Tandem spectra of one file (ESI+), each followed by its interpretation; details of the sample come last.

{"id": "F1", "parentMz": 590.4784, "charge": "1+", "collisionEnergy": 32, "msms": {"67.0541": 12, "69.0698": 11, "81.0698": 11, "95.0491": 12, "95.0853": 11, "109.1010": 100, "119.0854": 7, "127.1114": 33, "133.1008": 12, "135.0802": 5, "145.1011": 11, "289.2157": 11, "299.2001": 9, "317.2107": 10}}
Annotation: Ion C36H64NO5+, likely [M+NH4]+ of C36H60O5; structure open. Estimated probability 0.92. RT 7.6 min.
Peaks:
317.2107 C20H29O3+
299.2001 C20H27O2+
289.2157 C19H29O2+
145.1011 C11H13+
135.0802 C9H11O+
133.1008 C10H13+
127.1114 C8H15O+
119.0854 C9H11+
109.1010 C8H13+
95.0853 C7H11+
95.0491 C6H7O+
81.0698 C6H9+
69.0698 C5H9+
67.0541 C5H7+

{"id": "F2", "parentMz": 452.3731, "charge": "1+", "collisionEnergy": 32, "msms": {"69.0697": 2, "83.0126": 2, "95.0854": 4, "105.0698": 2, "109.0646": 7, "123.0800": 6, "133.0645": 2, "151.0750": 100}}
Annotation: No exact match. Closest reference: FA 18:1;O amide of 3-methoxytyramine ([M+H]+ 448.3421), shifted by +4.0313 (+H4). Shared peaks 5, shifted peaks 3. Formula C27H49NO4, [M+H]+. The link is tentative. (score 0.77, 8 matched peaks). RT 7.6 min.
Peaks:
151.0750 C9H11O2+
95.0854 C7H11+
69.0697 C5H9+

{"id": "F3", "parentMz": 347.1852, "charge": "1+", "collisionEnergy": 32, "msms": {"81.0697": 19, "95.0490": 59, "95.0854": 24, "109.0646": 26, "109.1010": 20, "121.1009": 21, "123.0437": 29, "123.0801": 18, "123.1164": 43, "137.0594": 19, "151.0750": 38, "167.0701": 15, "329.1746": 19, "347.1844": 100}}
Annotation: The ion is C20H27O5+. Estimated probability 0.99. RT 7.6 min.
Peaks:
347.1844 C20H27O5+ precursor
329.1746 C20H25O4+ (H2O lost)
167.0701 C9H11O3+ (C11H16O2 lost)
151.0750 C9H11O2+ (C11H16O3 lost)
137.0594 C8H9O2+
123.0437 C7H7O2+
109.1010 C8H13+
109.0646 C7H9O+
95.0854 C7H11+
95.0490 C6H7O+
81.0697 C6H9+

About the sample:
Sample origin: Mus musculus
Acquired on: Thermo Q Exactive HF hybrid Orbitrap
Run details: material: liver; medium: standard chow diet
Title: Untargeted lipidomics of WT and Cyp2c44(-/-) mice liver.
